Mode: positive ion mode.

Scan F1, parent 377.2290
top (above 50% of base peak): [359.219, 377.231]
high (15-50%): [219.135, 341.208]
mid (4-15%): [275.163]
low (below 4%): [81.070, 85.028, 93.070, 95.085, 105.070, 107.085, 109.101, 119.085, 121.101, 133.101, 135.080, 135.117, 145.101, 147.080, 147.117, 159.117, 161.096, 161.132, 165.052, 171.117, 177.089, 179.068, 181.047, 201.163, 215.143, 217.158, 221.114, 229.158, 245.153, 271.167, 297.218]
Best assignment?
C20H34NaO5+; most likely C20H34O5 as [M+Na]+. No structure assigned. Estimated probability 0.98. RT = 208 s.
Fragment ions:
- 377.231 C20H34NaO5+ (precursor)
- 359.219 C20H32NaO4+ (H2O lost)
- 297.218 C19H30NaO+ (CH4O4 lost)
- 275.163 C17H23O3+
- 219.135 C12H20NaO2+
- 181.047 C7H10NaO4+

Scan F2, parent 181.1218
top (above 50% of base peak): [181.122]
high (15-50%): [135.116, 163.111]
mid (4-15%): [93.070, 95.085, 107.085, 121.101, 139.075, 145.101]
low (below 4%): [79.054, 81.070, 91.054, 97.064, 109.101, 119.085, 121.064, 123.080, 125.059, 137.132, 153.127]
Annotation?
Putatively Dihydroactinidiolide (C11H16O2, [M+H]+): CC1(C)CCCC2(C)OC(=O)C=C12. Belongs to Benzofurans. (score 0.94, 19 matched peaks). RT = 212 s.
Fragment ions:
- 181.122 C11H17O2+ (precursor)
- 163.111 C11H15O+ (H2O lost)
- 153.127 C10H17O+ (CO lost)
- 145.101 C11H13+ (2 H2O lost)
- 139.075 C8H11O2+ (C3H6 lost)
- 137.132 C10H17+ (CO2 lost)
- 135.116 C10H15+ (CH2O2 lost)
- 125.059 C7H9O2+ (C4H8 lost)
- 123.080 C8H11O+ (C3H6O lost)
- 121.101 C9H13+ (C2H4O2 lost)
- 121.064 C8H9O+ (C3H8O lost)
- 119.085 C9H11+ (C2H6O2 lost)
- 109.101 C8H13+ (C3H4O2 lost)
- 107.085 C8H11+ (C3H6O2 lost)
- 97.064 C6H9O+ (C5H8O lost)
- 95.085 C7H11+ (C4H6O2 lost)
- 93.070 C7H9+ (C4H8O2 lost)
- 91.054 C7H7+ (C4H10O2 lost)
- 81.070 C6H9+
- 79.054 C6H7+

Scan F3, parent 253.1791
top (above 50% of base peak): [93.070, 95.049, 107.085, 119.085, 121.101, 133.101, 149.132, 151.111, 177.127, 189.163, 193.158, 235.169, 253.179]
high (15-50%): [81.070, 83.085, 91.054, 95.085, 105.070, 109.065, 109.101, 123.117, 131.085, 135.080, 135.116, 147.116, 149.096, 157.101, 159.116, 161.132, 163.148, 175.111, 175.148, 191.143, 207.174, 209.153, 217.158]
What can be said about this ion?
Ion formula C15H25O3+; adduct and structure open. Estimated probability 1.00. RT = 202 s.
Fragment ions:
- 253.179 C15H25O3+ (precursor)
- 235.169 C15H23O2+ (H2O lost)
- 217.158 C15H21O+ (2 H2O lost)
- 209.153 C13H21O2+ (C2H4O lost)
- 207.174 C14H23O+ (CH2O2 lost)
- 193.158 C13H21O+ (C2H4O2 lost)
- 191.143 C13H19O+ (C2H6O2 lost)
- 189.163 C14H21+ (CH2O2 + H2O lost)
- 177.127 C12H17O+ (C3H8O2 lost)
- 175.148 C13H19+ (C2H6O3 lost)
- 175.111 C12H15O+ (C3H10O2 lost)
- 163.148 C12H19+ (C3H6O3 lost)
- 161.132 C12H17+ (C3H8O3 lost)
- 159.116 C12H15+ (C3H10O3 lost)
- 157.101 C12H13+ (C3H12O3 lost)
- 151.111 C10H15O+
- 149.132 C11H17+
- 149.096 C10H13O+
- 147.116 C11H15+
- 135.116 C10H15+
- 135.080 C9H11O+
- 133.101 C10H13+
- 131.085 C10H11+
- 123.117 C9H15+
- 121.101 C9H13+
- 119.085 C9H11+
- 109.101 C8H13+
- 109.065 C7H9O+
- 107.085 C8H11+
- 105.070 C8H9+
- 95.085 C7H11+
- 95.049 C6H7O+
- 93.070 C7H9+
- 91.054 C7H7+
- 83.085 C6H11+
- 81.070 C6H9+

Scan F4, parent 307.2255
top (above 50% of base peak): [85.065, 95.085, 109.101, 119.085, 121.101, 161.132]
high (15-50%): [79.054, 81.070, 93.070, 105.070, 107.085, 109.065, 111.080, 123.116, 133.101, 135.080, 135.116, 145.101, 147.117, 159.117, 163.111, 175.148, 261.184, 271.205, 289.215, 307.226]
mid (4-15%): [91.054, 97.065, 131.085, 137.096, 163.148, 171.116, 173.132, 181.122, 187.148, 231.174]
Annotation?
Ion formula C19H31O3+; adduct and structure open. Estimated probability 1.00. RT = 201 s.
Fragment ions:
- 307.226 C19H31O3+ (precursor)
- 289.215 C19H29O2+ (H2O lost)
- 271.205 C19H27O+ (2 H2O lost)
- 261.184 C17H25O2+ (C2H6O lost)
- 231.174 C16H23O+ (C3H8O2 lost)
- 187.148 C14H19+
- 181.122 C11H17O2+
- 175.148 C13H19+
- 173.132 C13H17+
- 163.148 C12H19+
- 163.111 C11H15O+
- 161.132 C12H17+
- 159.117 C12H15+
- 147.117 C11H15+
- 145.101 C11H13+
- 137.096 C9H13O+
- 135.116 C10H15+
- 135.080 C9H11O+
- 133.101 C10H13+
- 131.085 C10H11+
- 123.116 C9H15+
- 121.101 C9H13+
- 119.085 C9H11+
- 111.080 C7H11O+
- 109.101 C8H13+
- 109.065 C7H9O+
- 107.085 C8H11+
- 105.070 C8H9+
- 97.065 C6H9O+
- 95.085 C7H11+
- 93.070 C7H9+
- 91.054 C7H7+
- 85.065 C5H9O+
- 81.070 C6H9+
- 79.054 C6H7+

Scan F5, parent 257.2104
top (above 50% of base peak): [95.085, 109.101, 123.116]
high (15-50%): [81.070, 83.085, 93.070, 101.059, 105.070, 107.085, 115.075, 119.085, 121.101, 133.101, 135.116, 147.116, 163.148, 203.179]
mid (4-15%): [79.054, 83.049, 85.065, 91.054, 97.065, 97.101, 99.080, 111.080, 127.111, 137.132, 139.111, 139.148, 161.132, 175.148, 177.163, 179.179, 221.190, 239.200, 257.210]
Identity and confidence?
Ion formula C15H29O3+; adduct and structure open. Estimated probability 0.99. RT = 203 s.
Fragment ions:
- 257.210 C15H29O3+ (precursor)
- 239.200 C15H27O2+ (H2O lost)
- 221.190 C15H25O+ (2 H2O lost)
- 203.179 C15H23+ (3 H2O lost)
- 179.179 C13H23+ (C2H6O3 lost)
- 177.163 C13H21+ (C2H8O3 lost)
- 175.148 C13H19+ (C2H10O3 lost)
- 163.148 C12H19+ (C3H10O3 lost)
- 161.132 C12H17+ (C3H12O3 lost)
- 139.148 C10H19+
- 139.111 C9H15O+
- 137.132 C10H17+
- 135.116 C10H15+
- 133.101 C10H13+
- 127.111 C8H15O+
- 123.116 C9H15+
- 121.101 C9H13+
- 119.085 C9H11+
- 115.075 C6H11O2+
- 111.080 C7H11O+
- 109.101 C8H13+
- 107.085 C8H11+
- 105.070 C8H9+
- 101.059 C5H9O2+
- 99.080 C6H11O+
- 97.101 C7H13+
- 97.065 C6H9O+
- 95.085 C7H11+
- 93.070 C7H9+
- 91.054 C7H7+
- 85.065 C5H9O+
- 83.085 C6H11+
- 83.049 C5H7O+
- 81.070 C6H9+
- 79.054 C6H7+

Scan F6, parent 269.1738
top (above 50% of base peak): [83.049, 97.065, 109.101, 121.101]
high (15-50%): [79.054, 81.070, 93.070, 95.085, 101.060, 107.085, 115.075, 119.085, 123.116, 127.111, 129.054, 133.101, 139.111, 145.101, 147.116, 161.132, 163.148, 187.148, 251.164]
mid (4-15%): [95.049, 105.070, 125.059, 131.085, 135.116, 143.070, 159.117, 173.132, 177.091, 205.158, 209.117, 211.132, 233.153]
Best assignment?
Ion formula C15H25O4+; adduct and structure open. Estimated probability 1.00. RT = 213 s.
Fragment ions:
- 251.164 C15H23O3+ (H2O lost)
- 233.153 C15H21O2+ (2 H2O lost)
- 211.132 C12H19O3+ (C3H6O lost)
- 209.117 C12H17O3+ (C3H8O lost)
- 205.158 C14H21O+ (CH2O2 + H2O lost)
- 187.148 C14H19+ (CH6O4 lost)
- 173.132 C13H17+ (C2H8O4 lost)
- 163.148 C12H19+
- 161.132 C12H17+
- 159.117 C12H15+
- 147.116 C11H15+
- 145.101 C11H13+
- 143.070 C7H11O3+
- 139.111 C9H15O+
- 135.116 C10H15+
- 133.101 C10H13+
- 131.085 C10H11+
- 129.054 C6H9O3+
- 127.111 C8H15O+
- 125.059 C7H9O2+
- 123.116 C9H15+
- 121.101 C9H13+
- 119.085 C9H11+
- 115.075 C6H11O2+
- 109.101 C8H13+
- 107.085 C8H11+
- 105.070 C8H9+
- 101.060 C5H9O2+
- 97.065 C6H9O+
- 95.085 C7H11+
- 95.049 C6H7O+
- 93.070 C7H9+
- 83.049 C5H7O+
- 81.070 C6H9+
- 79.054 C6H7+

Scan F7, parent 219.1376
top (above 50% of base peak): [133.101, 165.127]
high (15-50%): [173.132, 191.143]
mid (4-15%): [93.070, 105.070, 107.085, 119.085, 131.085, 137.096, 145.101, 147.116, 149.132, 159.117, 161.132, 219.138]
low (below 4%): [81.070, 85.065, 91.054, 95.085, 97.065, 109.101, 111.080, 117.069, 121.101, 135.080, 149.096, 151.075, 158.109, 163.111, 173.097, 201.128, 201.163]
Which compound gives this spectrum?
Ion formula C14H19O2+; adduct and structure open. Estimated probability 1.00. May be an in-source fragment of F1. RT = 209 s.
Fragment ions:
- 219.138 C14H19O2+ (precursor)
- 191.143 C13H19O+ (CO lost)
- 173.132 C13H17+ (CH2O2 lost)
- 165.127 C11H17O+ (C3H2O lost)
- 161.132 C12H17+ (C2H2O2 lost)
- 159.117 C12H15+ (C2H4O2 lost)
- 149.132 C11H17+ (C3H2O2 lost)
- 147.116 C11H15+ (C3H4O2 lost)
- 145.101 C11H13+ (C3H6O2 lost)
- 137.096 C9H13O+ (C5H6O lost)
- 133.101 C10H13+ (C4H6O2 lost)
- 131.085 C10H11+ (C4H8O2 lost)
- 119.085 C9H11+
- 107.085 C8H11+
- 105.070 C8H9+
- 93.070 C7H9+

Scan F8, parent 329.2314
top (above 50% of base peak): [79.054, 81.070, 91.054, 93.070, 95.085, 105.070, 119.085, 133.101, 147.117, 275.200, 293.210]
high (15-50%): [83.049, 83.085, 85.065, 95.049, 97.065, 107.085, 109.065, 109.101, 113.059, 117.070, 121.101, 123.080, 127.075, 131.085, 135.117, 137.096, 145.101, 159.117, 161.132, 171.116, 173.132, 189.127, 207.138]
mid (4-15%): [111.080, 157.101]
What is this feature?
C18H33O5+; most likely C18H32O5 as [M+H]+. No structure assigned. Estimated probability 0.80. RT = 201 s.
Fragment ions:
- 293.210 C18H29O3+ (2 H2O lost)
- 275.200 C18H27O2+ (3 H2O lost)
- 173.132 C13H17+
- 171.116 C13H15+
- 161.132 C12H17+
- 159.117 C12H15+
- 157.101 C12H13+
- 147.117 C11H15+
- 145.101 C11H13+
- 137.096 C9H13O+
- 135.117 C10H15+
- 133.101 C10H13+
- 131.085 C10H11+
- 127.075 C7H11O2+
- 123.080 C8H11O+
- 121.101 C9H13+
- 119.085 C9H11+
- 117.070 C9H9+
- 113.059 C6H9O2+
- 111.080 C7H11O+
- 109.101 C8H13+
- 109.065 C7H9O+
- 107.085 C8H11+
- 105.070 C8H9+
- 97.065 C6H9O+
- 95.085 C7H11+
- 95.049 C6H7O+
- 93.070 C7H9+
- 91.054 C7H7+
- 85.065 C5H9O+
- 83.085 C6H11+
- 83.049 C5H7O+
- 81.070 C6H9+
- 79.054 C6H7+

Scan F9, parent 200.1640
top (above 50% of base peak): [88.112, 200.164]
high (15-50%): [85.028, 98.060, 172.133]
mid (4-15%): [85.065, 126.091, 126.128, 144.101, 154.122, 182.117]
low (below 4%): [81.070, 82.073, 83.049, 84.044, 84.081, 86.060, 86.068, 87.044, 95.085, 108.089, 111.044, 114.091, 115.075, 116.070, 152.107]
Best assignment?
Ion formula C11H22NO2+; adduct and structure open. Estimated probability 0.97. RT = 209 s.
Fragment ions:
- 200.164 C11H22NO2+ (precursor)
- 172.133 C9H18NO2+ (C2H4 lost)
- 154.122 C9H16NO+ (C2H6O lost)
- 144.101 C7H14NO2+ (C4H8 lost)
- 126.128 C8H16N+ (C3H6O2 lost)
- 126.091 C7H12NO+ (C4H10O lost)
- 98.060 C5H8NO+
- 88.112 C5H14N+
- 85.065 C5H9O+
- 85.028 C4H5O2+

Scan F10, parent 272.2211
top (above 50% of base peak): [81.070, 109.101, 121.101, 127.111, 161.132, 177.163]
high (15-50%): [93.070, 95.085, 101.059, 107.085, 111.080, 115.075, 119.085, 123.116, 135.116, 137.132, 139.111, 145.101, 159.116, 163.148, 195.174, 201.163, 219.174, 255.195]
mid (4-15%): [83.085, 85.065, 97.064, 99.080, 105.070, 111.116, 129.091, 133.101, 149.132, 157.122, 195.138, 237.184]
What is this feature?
Ion formula C15H30NO3+; adduct and structure open. Estimated probability 1.00. RT = 210 s.
Fragment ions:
- 255.195 C15H27O3+ (NH3 lost)
- 237.184 C15H25O2+ (H2O + NH3 lost)
- 219.174 C15H23O+ (2 H2O + NH3 lost)
- 201.163 C15H21+ (H9NO3 lost)
- 195.174 C13H23O+ (C2H7NO2 lost)
- 195.138 C12H19O2+ (C3H11NO lost)
- 177.163 C13H21+ (C2H9NO3 lost)
- 163.148 C12H19+
- 161.132 C12H17+
- 159.116 C12H15+
- 157.122 C9H17O2+
- 149.132 C11H17+
- 145.101 C11H13+
- 139.111 C9H15O+
- 137.132 C10H17+
- 135.116 C10H15+
- 133.101 C10H13+
- 129.091 C7H13O2+
- 127.111 C8H15O+
- 123.116 C9H15+
- 121.101 C9H13+
- 119.085 C9H11+
- 115.075 C6H11O2+
- 111.116 C8H15+
- 111.080 C7H11O+
- 109.101 C8H13+
- 107.085 C8H11+
- 105.070 C8H9+
- 101.059 C5H9O2+
- 99.080 C6H11O+
- 97.064 C6H9O+
- 95.085 C7H11+
- 93.070 C7H9+
- 85.065 C5H9O+
- 83.085 C6H11+
- 81.070 C6H9+

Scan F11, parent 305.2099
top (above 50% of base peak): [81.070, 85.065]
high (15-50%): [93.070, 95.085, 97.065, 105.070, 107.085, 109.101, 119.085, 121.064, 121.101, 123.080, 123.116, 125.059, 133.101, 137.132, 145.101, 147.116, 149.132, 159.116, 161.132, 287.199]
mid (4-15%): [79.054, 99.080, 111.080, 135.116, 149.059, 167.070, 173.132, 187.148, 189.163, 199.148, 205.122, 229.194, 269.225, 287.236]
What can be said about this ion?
Ion formula C19H29O3+; adduct and structure open. Estimated probability 0.98. RT = 207 s.
Fragment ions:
- 287.199 C19H27O2+ (H2O lost)
- 229.194 C17H25+ (C2H4O3 lost)
- 205.122 C13H17O2+
- 199.148 C15H19+
- 189.163 C14H21+
- 187.148 C14H19+
- 173.132 C13H17+
- 167.070 C9H11O3+
- 161.132 C12H17+
- 159.116 C12H15+
- 149.132 C11H17+
- 149.059 C9H9O2+
- 147.116 C11H15+
- 145.101 C11H13+
- 137.132 C10H17+
- 135.116 C10H15+
- 133.101 C10H13+
- 125.059 C7H9O2+
- 123.116 C9H15+
- 123.080 C8H11O+
- 121.101 C9H13+
- 121.064 C8H9O+
- 119.085 C9H11+
- 111.080 C7H11O+
- 109.101 C8H13+
- 107.085 C8H11+
- 105.070 C8H9+
- 99.080 C6H11O+
- 97.065 C6H9O+
- 95.085 C7H11+
- 93.070 C7H9+
- 85.065 C5H9O+
- 81.070 C6H9+
- 79.054 C6H7+

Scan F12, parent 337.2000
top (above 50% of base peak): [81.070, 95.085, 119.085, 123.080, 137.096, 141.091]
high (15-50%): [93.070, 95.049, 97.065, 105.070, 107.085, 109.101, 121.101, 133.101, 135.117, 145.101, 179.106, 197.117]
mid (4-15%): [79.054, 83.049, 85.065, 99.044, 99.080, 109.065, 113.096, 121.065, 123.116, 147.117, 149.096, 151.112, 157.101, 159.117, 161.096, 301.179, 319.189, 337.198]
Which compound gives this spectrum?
Ion formula C19H29O5+; adduct and structure open. Estimated probability 0.99. RT = 205 s.
Fragment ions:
- 337.198 C19H29O5+ (precursor)
- 319.189 C19H27O4+ (H2O lost)
- 301.179 C19H25O3+ (2 H2O lost)
- 197.117 C11H17O3+
- 179.106 C11H15O2+
- 161.096 C11H13O+
- 159.117 C12H15+
- 157.101 C12H13+
- 151.112 C10H15O+
- 149.096 C10H13O+
- 147.117 C11H15+
- 145.101 C11H13+
- 141.091 C8H13O2+
- 137.096 C9H13O+
- 135.117 C10H15+
- 133.101 C10H13+
- 123.116 C9H15+
- 123.080 C8H11O+
- 121.101 C9H13+
- 121.065 C8H9O+
- 119.085 C9H11+
- 113.096 C7H13O+
- 109.101 C8H13+
- 109.065 C7H9O+
- 107.085 C8H11+
- 105.070 C8H9+
- 99.080 C6H11O+
- 99.044 C5H7O2+
- 97.065 C6H9O+
- 95.085 C7H11+
- 95.049 C6H7O+
- 93.070 C7H9+
- 85.065 C5H9O+
- 83.049 C5H7O+
- 81.070 C6H9+
- 79.054 C6H7+

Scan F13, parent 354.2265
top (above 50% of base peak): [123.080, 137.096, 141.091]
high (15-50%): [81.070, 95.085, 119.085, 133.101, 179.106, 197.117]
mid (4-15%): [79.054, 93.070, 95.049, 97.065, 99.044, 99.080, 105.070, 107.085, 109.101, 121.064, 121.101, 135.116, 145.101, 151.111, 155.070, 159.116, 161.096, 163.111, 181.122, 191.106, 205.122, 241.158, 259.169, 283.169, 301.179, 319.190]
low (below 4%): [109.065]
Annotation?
Ion formula C19H32NO5+; adduct and structure open. Estimated probability 1.00. RT = 205 s.
Fragment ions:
- 319.190 C19H27O4+ (H2O + NH3 lost)
- 301.179 C19H25O3+ (2 H2O + NH3 lost)
- 283.169 C19H23O2+ (H9NO3 lost)
- 259.169 C17H23O2+ (C2H9NO3 lost)
- 241.158 C17H21O+
- 205.122 C13H17O2+
- 197.117 C11H17O3+
- 191.106 C12H15O2+
- 181.122 C11H17O2+
- 179.106 C11H15O2+
- 163.111 C11H15O+
- 161.096 C11H13O+
- 159.116 C12H15+
- 155.070 C8H11O3+
- 151.111 C10H15O+
- 145.101 C11H13+
- 141.091 C8H13O2+
- 137.096 C9H13O+
- 135.116 C10H15+
- 133.101 C10H13+
- 123.080 C8H11O+
- 121.101 C9H13+
- 121.064 C8H9O+
- 119.085 C9H11+
- 109.101 C8H13+
- 107.085 C8H11+
- 105.070 C8H9+
- 99.080 C6H11O+
- 99.044 C5H7O2+
- 97.065 C6H9O+
- 95.085 C7H11+
- 95.049 C6H7O+
- 93.070 C7H9+
- 81.070 C6H9+
- 79.054 C6H7+

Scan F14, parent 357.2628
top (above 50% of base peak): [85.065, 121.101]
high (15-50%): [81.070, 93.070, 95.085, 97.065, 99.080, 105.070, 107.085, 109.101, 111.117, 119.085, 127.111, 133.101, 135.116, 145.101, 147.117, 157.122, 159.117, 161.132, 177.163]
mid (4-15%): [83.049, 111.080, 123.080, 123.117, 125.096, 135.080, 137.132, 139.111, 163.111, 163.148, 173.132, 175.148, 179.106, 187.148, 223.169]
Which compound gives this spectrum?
Ion formula C20H37O5+; adduct and structure open. Estimated probability 0.99. RT = 202 s.
Fragment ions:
- 223.169 C14H23O2+
- 187.148 C14H19+
- 179.106 C11H15O2+
- 177.163 C13H21+
- 175.148 C13H19+
- 173.132 C13H17+
- 163.148 C12H19+
- 163.111 C11H15O+
- 161.132 C12H17+
- 159.117 C12H15+
- 157.122 C9H17O2+
- 147.117 C11H15+
- 145.101 C11H13+
- 139.111 C9H15O+
- 137.132 C10H17+
- 135.116 C10H15+
- 135.080 C9H11O+
- 133.101 C10H13+
- 127.111 C8H15O+
- 125.096 C8H13O+
- 123.117 C9H15+
- 123.080 C8H11O+
- 121.101 C9H13+
- 119.085 C9H11+
- 111.117 C8H15+
- 111.080 C7H11O+
- 109.101 C8H13+
- 107.085 C8H11+
- 105.070 C8H9+
- 99.080 C6H11O+
- 97.065 C6H9O+
- 95.085 C7H11+
- 93.070 C7H9+
- 85.065 C5H9O+
- 83.049 C5H7O+
- 81.070 C6H9+

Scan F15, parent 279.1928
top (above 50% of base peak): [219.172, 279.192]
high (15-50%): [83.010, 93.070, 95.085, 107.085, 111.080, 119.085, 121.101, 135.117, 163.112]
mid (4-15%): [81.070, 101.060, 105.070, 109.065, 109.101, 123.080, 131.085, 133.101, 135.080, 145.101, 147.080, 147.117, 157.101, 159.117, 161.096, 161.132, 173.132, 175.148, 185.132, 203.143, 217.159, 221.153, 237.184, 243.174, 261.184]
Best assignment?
Ion formula C15H28NaO3+; adduct and structure open. This ion alone may not settle the call. Estimated probability 0.94. RT = 204 s.
Fragment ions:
- 279.192 C15H28NaO3+ (precursor)
- 237.184 C15H25O2+ (H3NaO lost)
- 219.172 C13H24NaO+ (C2H4O2 lost)
- 175.148 C13H19+
- 173.132 C13H17+
- 161.132 C12H17+
- 159.117 C12H15+
- 147.117 C11H15+
- 145.101 C11H13+
- 135.117 C10H15+
- 135.080 C9H11O+
- 133.101 C10H13+
- 131.085 C10H11+
- 123.080 C8H11O+
- 121.101 C9H13+
- 119.085 C9H11+
- 111.080 C7H11O+
- 109.101 C8H13+
- 109.065 C7H9O+
- 107.085 C8H11+
- 105.070 C8H9+
- 101.060 C5H9O2+
- 95.085 C7H11+
- 93.070 C7H9+
- 83.010 C2H4NaO2+
- 81.070 C6H9+

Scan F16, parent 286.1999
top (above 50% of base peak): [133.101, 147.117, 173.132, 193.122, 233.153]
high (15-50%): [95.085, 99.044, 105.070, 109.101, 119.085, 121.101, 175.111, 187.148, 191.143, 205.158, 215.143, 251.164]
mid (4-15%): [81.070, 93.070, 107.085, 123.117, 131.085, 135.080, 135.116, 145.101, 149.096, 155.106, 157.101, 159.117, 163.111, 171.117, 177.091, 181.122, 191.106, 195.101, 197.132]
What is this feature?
Ion formula C15H28NO4+; adduct and structure open. Estimated probability 1.00. RT = 203 s.
Fragment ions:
- 251.164 C15H23O3+ (H2O + NH3 lost)
- 233.153 C15H21O2+ (2 H2O + NH3 lost)
- 215.143 C15H19O+ (H9NO3 lost)
- 205.158 C14H21O+ (CH7NO3 lost)
- 197.132 C15H17+ (H11NO4 lost)
- 193.122 C12H17O2+ (C3H11NO2 lost)
- 191.143 C13H19O+ (C2H9NO3 lost)
- 191.106 C12H15O2+ (C3H13NO2 lost)
- 187.148 C14H19+ (CH9NO4 lost)
- 181.122 C11H17O2+
- 175.111 C12H15O+
- 173.132 C13H17+
- 171.117 C13H15+
- 159.117 C12H15+
- 157.101 C12H13+
- 155.106 C9H15O2+
- 149.096 C10H13O+
- 147.117 C11H15+
- 145.101 C11H13+
- 135.116 C10H15+
- 135.080 C9H11O+
- 133.101 C10H13+
- 131.085 C10H11+
- 123.117 C9H15+
- 121.101 C9H13+
- 119.085 C9H11+
- 109.101 C8H13+
- 107.085 C8H11+
- 105.070 C8H9+
- 99.044 C5H7O2+
- 95.085 C7H11+
- 93.070 C7H9+
- 81.070 C6H9+

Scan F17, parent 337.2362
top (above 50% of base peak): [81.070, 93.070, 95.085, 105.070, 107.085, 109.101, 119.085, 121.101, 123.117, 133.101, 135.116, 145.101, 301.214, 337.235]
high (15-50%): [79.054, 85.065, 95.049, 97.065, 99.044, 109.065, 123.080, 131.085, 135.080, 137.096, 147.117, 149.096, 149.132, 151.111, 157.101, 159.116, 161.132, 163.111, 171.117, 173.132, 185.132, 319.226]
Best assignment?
Ion formula C20H33O4+; adduct and structure open. Estimated probability 1.00. RT = 201 s.
Fragment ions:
- 337.235 C20H33O4+ (precursor)
- 319.226 C20H31O3+ (H2O lost)
- 185.132 C14H17+
- 173.132 C13H17+
- 171.117 C13H15+
- 163.111 C11H15O+
- 161.132 C12H17+
- 159.116 C12H15+
- 157.101 C12H13+
- 151.111 C10H15O+
- 149.132 C11H17+
- 149.096 C10H13O+
- 147.117 C11H15+
- 145.101 C11H13+
- 137.096 C9H13O+
- 135.116 C10H15+
- 135.080 C9H11O+
- 133.101 C10H13+
- 131.085 C10H11+
- 123.117 C9H15+
- 123.080 C8H11O+
- 121.101 C9H13+
- 119.085 C9H11+
- 109.101 C8H13+
- 109.065 C7H9O+
- 107.085 C8H11+
- 105.070 C8H9+
- 99.044 C5H7O2+
- 97.065 C6H9O+
- 95.085 C7H11+
- 95.049 C6H7O+
- 93.070 C7H9+
- 85.065 C5H9O+
- 81.070 C6H9+
- 79.054 C6H7+

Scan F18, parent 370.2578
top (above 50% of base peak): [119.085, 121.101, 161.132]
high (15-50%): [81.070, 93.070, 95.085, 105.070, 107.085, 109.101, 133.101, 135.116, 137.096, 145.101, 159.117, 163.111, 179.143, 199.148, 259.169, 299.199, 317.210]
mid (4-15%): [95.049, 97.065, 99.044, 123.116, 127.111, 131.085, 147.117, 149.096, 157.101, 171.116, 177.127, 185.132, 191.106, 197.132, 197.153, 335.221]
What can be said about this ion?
Ion formula C20H36NO5+; adduct and structure open. Estimated probability 1.00. RT = 208 s.
Fragment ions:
- 335.221 C20H31O4+ (H2O + NH3 lost)
- 317.210 C20H29O3+ (2 H2O + NH3 lost)
- 299.199 C20H27O2+ (H9NO3 lost)
- 259.169 C17H23O2+
- 199.148 C15H19+
- 197.153 C12H21O2+
- 197.132 C15H17+
- 191.106 C12H15O2+
- 185.132 C14H17+
- 179.143 C12H19O+
- 177.127 C12H17O+
- 171.116 C13H15+
- 163.111 C11H15O+
- 161.132 C12H17+
- 159.117 C12H15+
- 157.101 C12H13+
- 149.096 C10H13O+
- 147.117 C11H15+
- 145.101 C11H13+
- 137.096 C9H13O+
- 135.116 C10H15+
- 133.101 C10H13+
- 131.085 C10H11+
- 127.111 C8H15O+
- 123.116 C9H15+
- 121.101 C9H13+
- 119.085 C9H11+
- 109.101 C8H13+
- 107.085 C8H11+
- 105.070 C8H9+
- 99.044 C5H7O2+
- 97.065 C6H9O+
- 95.085 C7H11+
- 95.049 C6H7O+
- 93.070 C7H9+
- 81.070 C6H9+

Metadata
Mass spectrometer: Q Exactive
Sample: run type: standard; material: tobacco stain extract; extract: methanol-water (1:1); method: C18 reverse phase, ESI positive, Q Exactive
Study: phase2 1000 teeth
